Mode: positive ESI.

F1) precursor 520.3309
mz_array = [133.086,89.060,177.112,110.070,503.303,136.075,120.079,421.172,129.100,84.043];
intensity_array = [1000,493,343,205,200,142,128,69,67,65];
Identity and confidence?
Ion formula C22H50NO12+; adduct and structure open. Likely class: Organooxygen compounds. Estimated probability 1.00. RT = 3.5 min.
Peaks: 89.060 C4H9O2+ | 133.086 C6H13O3+ | 177.112 C8H17O4+ | 503.303 C22H47O12+ loss of NH3

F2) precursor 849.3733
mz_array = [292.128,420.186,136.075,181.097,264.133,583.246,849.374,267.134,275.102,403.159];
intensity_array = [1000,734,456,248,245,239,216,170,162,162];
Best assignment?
Likely formula C41H52N8O12 ([M+H]+, ion C41H53N8O12+). Estimated probability 0.94. RT = 3.5 min.
Candidates for C41H52N8O12 [M+H]+, with the chance of each: CC(O)C(NC(=O)C(Cc1ccc(O)cc1)NC(=O)C(CCC(N)=O)NC(=O)C(CCC(N)=O)NC(=O)C(N)Cc1ccc(O)cc1)C(=O)NC(Cc1ccccc1)C(=O)O (in silico): 0.19 | something else: 0.81
Peaks: 136.075 C8H10NO+ | 849.374 C41H53N8O12+ precursor

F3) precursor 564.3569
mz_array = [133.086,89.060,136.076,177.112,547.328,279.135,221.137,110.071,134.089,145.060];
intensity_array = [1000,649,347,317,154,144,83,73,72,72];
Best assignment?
Ion formula C24H54NO13+; adduct and structure open. Estimated probability 1.00. RT = 3.5 min.
Peaks: 89.060 C4H9O2+ | 133.086 C6H13O3+ | 177.112 C8H17O4+ | 221.137 C10H21O5+

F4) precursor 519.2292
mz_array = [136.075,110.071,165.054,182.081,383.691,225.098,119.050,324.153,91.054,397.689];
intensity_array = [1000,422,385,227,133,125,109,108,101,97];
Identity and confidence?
Unknown. RT = 3.6 min

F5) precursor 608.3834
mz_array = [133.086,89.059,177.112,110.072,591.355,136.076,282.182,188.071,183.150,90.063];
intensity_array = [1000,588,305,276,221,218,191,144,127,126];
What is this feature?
Ion formula C26H58NO14+; adduct and structure open. Estimated probability 0.97. RT = 3.6 min.
Peaks: 89.059 C4H9O2+ | 133.086 C6H13O3+ | 177.112 C8H17O4+ | 188.071 C11H10NO2+ | 591.355 C26H55O14+ loss of NH3

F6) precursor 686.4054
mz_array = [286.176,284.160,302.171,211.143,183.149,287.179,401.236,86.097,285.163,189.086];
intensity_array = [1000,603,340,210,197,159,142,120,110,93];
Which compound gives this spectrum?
Likely formula C31H55N7O10 ([M+H]+, ion C31H56N7O10+). Estimated probability 0.92. RT = 3.7 min.
Peaks: 86.097 C5H12N+ | 183.149 C10H19N2O+

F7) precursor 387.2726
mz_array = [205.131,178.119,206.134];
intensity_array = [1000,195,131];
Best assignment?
Ion formula C20H36N4NaO2+; adduct and structure open. Estimated probability 0.98. RT = 3.9 min.
Peaks: 205.131 C10H18N2NaO+ loss of C10H18N2O

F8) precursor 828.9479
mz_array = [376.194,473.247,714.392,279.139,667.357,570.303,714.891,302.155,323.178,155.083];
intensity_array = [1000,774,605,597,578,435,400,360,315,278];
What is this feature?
Unassigned. RT = 4.4 min

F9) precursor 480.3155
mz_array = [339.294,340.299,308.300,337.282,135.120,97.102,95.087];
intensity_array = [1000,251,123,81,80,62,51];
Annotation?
Ion formula C23H47NO7P+; adduct and structure open. Estimated probability 1.00. RT = 6.4 min.
Peaks: 95.087 C7H11+ | 97.102 C7H13+ | 339.294 C21H39O3+ loss of C2H8NO4P

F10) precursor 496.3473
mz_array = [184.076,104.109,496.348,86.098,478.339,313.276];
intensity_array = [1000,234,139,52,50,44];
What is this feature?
Ion formula C24H51NO7P+; adduct and structure open. Likely class: Glycerophospholipids. Estimated probability 0.99. RT = 6.7 min.
Peaks: 86.098 C5H12N+ | 104.109 C5H14NO+ | 184.076 C12H10NO+ | 313.276 C19H37O3+ loss of C5H14NO4P | 496.348 C24H51NO7P+ precursor

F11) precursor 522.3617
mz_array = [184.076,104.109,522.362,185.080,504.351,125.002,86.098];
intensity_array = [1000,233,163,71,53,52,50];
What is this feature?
Ion formula C26H53NO7P+; adduct and structure open. Estimated probability 1.00. RT = 6.8 min.
Peaks: 86.098 C5H12N+ | 104.109 C5H14NO+ | 125.002 C2H6O4P+ | 504.351 C26H51NO6P+ loss of H2O | 522.362 C26H53NO7P+ precursor

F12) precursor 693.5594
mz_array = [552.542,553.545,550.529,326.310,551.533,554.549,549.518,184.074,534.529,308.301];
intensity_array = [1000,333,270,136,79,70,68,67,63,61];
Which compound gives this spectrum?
Ion formula C37H78N2O7P+; adduct and structure open. Likely class: Organic phosphoric acids and derivatives. Estimated probability 0.92. RT = 7.3 min.
Peaks: 184.074 C5H15NO4P+ | 534.529 C35H68NO2+ loss of C2H10NO5P

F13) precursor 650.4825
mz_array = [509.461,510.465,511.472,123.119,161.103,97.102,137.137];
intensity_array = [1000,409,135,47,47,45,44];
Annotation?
Ion formula C34H69NO8P+; adduct and structure open. Estimated probability 1.00. RT = 7.5 min.
Peaks: 97.102 C7H13+ | 509.461 C32H61O4+ loss of C2H8NO4P | 511.472 C32H63O4+ loss of C2H6NO4P

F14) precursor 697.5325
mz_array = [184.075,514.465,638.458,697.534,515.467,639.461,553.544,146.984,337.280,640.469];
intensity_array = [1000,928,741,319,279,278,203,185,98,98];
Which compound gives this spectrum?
Ion formula C37H75N2NaO6P+; adduct and structure open. Estimated probability 0.98. RT = 7.6 min.
Peaks: 638.458 C34H66NNaO6P+ loss of C3H9N | 640.469 C34H68NNaO6P+ loss of C3H7N | 697.534 C37H75N2NaO6P+ precursor

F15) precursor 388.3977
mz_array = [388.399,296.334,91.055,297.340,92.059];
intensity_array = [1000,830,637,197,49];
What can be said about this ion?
[M]+ of C27H50N: N-Benzyldimethylstearyl ammonium, CCCCCCCCCCCCCCCCCC[N+](C)(C)Cc1ccccc1, or an isomer much like it. Estimated probability 0.96. RT = 8.0 min.
Candidates for C27H50N [M]+, with the chance of each: N-Benzyldimethylstearyl ammonium, CCCCCCCCCCCCCCCCCC[N+](C)(C)Cc1ccccc1: 0.96 | something else: 0.04
Peaks: 91.055 C7H7+ | 296.334 C20H42N+ loss of C7H8 | 388.399 C27H50N+ precursor

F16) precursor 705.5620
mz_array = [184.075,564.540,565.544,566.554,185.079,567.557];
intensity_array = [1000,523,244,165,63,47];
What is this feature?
Ion formula C38H78N2O7P+; adduct and structure open. Estimated probability 0.96. RT = 8.0 min.
Peaks: 564.540 C36H70NO3+ loss of C2H8NO4P | 566.554 C36H72NO3+ loss of C2H6NO4P

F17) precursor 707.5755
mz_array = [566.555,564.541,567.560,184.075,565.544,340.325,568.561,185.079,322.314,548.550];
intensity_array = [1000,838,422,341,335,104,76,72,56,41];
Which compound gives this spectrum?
Ion formula C38H80N2O7P+; adduct and structure open. Estimated probability 0.96. RT = 8.1 min.
Peaks: 322.314 C21H40NO+ | 340.325 C21H42NO2+ | 564.541 C36H70NO3+ loss of C2H10NO4P | 566.555 C36H72NO3+ loss of C2H8NO4P

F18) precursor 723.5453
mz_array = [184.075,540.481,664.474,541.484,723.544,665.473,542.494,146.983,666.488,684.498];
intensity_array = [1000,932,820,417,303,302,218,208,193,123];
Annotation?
Ion formula C39H77N2NaO6P+; adduct and structure open. Likely class: Sphingolipids. Estimated probability 0.99. RT = 8.1 min.
Peaks: 146.983 C2H5NaO4P+ | 664.474 C36H68NNaO6P+ loss of C3H9N | 666.488 C36H70NNaO6P+ loss of C3H7N | 723.544 C39H77N2NaO6P+ precursor

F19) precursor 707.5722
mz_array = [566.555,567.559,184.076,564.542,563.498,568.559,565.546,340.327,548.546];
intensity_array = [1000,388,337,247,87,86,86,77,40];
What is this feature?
Ion formula C38H80N2O7P+; adduct and structure open. Likely class: Organic phosphoric acids and derivatives. Estimated probability 0.96. RT = 8.5 min.
Peaks: 566.555 C36H72NO3+ loss of C2H8NO4P

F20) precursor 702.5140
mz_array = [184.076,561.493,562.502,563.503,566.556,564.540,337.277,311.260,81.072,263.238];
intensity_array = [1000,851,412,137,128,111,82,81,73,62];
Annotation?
Ion formula C38H73NO8P+; adduct and structure open. Estimated probability 0.97. RT = 8.7 min.
Peaks: 81.072 C6H9+ | 263.238 C18H31O+ | 311.260 C19H35O3+ | 337.277 C21H37O3+ | 561.493 C36H65O4+ loss of C2H8NO4P | 564.540 C36H70NO3+ loss of C2H3O5P | 566.556 C36H72NO3+ loss of C2HO5P

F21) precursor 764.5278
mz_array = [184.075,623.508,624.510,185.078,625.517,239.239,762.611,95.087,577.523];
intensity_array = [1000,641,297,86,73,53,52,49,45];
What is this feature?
Ion formula C43H75NO8P+; adduct and structure open. Estimated probability 0.99. RT = 8.7 min.
Peaks: 95.087 C7H11+ | 239.239 C16H31O+ | 577.523 C37H69O4+ loss of C6H6NO4P | 623.508 C41H67O4+ loss of C2H8NO4P

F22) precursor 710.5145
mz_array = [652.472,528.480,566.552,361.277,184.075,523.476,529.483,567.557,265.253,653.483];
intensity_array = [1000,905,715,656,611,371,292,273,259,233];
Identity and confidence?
Ion formula C40H73NO7P+; adduct and structure open. Estimated probability 0.99. RT = 8.9 min.
Peaks: 265.253 C18H33O+ | 361.277 C23H37O3+ | 523.476 C33H63O4+ loss of C7H10NO3P | 528.480 C35H62NO2+ loss of C5H11O5P | 652.472 C37H67NO6P+ loss of C3H6O

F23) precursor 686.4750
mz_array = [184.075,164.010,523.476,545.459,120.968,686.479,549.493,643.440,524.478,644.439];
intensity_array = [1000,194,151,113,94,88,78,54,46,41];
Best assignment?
Ion formula C35H70NNaO8P+; adduct and structure open. Estimated probability 0.96. RT = 9.0 min.
Peaks: 120.968 C2H2O4P+ | 545.459 C33H62NaO4+ loss of C2H8NO4P | 549.493 C33H66NaO4+ loss of C2H4NO4P | 643.440 C33H65NaO8P+ loss of C2H5N | 686.479 C35H70NNaO8P+ precursor

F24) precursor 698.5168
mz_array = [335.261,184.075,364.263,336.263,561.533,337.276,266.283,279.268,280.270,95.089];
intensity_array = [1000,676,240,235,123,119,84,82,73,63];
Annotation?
Ion formula C39H73NO7P+; adduct and structure open. Estimated probability 0.97. RT = 9.1 min.
Peaks: 266.283 C18H36N+ | 279.268 C19H35O+ | 335.261 C21H35O3+ | 337.276 C21H37O3+

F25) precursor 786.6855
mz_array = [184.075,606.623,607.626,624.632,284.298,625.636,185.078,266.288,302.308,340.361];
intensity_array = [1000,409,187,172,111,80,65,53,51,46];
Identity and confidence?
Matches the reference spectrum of HexCer 40:0;O2: C46H91NO8, ion [M+H]+. Sum composition; the individual chains are not resolved. RT = 9.1 min.
Peaks: 184.075 C12H10NO+ | 266.288 C18H36N+ | 284.298 C18H38NO+ | 302.308 C18H40NO2+ | 340.361 C22H46NO+ | 606.623 C40H80NO2+ loss of C6H12O6 | 624.632 C40H82NO3+ loss of C6H10O5

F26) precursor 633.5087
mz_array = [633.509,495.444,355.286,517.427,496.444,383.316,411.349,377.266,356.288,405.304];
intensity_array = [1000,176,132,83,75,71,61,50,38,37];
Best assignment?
Likely formula C37H70O6 ([M+Na]+, ion C37H70NaO6+). Estimated probability 0.96. RT = 9.4 min.
Peaks: 377.266 C21H38NaO4+ | 517.427 C31H58NaO4+ loss of C6H12O2 | 633.509 C37H70NaO6+ precursor

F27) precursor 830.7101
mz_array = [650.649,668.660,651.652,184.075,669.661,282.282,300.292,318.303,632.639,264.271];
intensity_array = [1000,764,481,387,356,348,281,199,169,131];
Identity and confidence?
Ion C48H96NO9+; neutral C48H95NO9, RDBE 2; structure open. RT = 9.4 min.
Peaks: 184.075 C12H10NO+ | 264.271 C18H34N+ | 282.282 C18H36NO+ | 300.292 C18H38NO2+ | 318.303 C18H40NO3+ | 632.639 C42H82NO2+ loss of C6H14O7 | 650.649 C42H84NO3+ loss of C6H12O6 | 668.660 C42H86NO4+ loss of C6H10O5 | 669.661 C46H85O2+ loss of C2H11NO7

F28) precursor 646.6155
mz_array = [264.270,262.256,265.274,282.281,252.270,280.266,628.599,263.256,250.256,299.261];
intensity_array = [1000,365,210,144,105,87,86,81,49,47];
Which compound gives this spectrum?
Fragments are those of a ceramide. Mass fits Cer 42:3;O2, C42H79NO3, as [M+H]+. Sum composition; the individual chains are not resolved. RT = 9.5 min.
Peaks: 250.256 C17H32N+ | 252.270 C17H34N+ | 262.256 C18H32N+ | 264.270 C18H34N+ | 280.266 C18H34NO+ | 282.281 C18H36NO+ | 299.261 C18H35O3+ | 628.599 C42H78NO2+ loss of H2O

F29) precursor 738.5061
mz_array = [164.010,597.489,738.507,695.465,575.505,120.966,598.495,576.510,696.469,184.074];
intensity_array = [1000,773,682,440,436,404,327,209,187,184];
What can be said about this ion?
Ion formula C39H74NNaO8P+; adduct and structure open. Likely class: Glycerophospholipids. Estimated probability 0.98. RT = 9.6 min.
Peaks: 164.010 C2H8NNaO4P+ | 695.465 C37H69NaO8P+ loss of C2H5N | 738.507 C39H74NNaO8P+ precursor

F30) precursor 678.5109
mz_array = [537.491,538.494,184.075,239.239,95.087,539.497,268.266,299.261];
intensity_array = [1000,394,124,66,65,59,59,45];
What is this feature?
Ion formula C36H73NO8P+; adduct and structure open. Estimated probability 1.00. RT = 9.7 min.
Peaks: 95.087 C7H11+ | 239.239 C16H31O+ | 268.266 C17H34NO+ | 299.261 C18H35O3+ | 537.491 C34H65O4+ loss of C2H8NO4P

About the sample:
Species: Homo sapiens
Instrument: maXis
Preparation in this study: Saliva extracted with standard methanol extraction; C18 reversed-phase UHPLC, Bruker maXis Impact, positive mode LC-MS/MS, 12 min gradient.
This injection: material: saliva; extract: methanol; time: time point 6
Data set: SEED - Saliva Metabolomics
Keywords: SEED, Saliva
MassIVE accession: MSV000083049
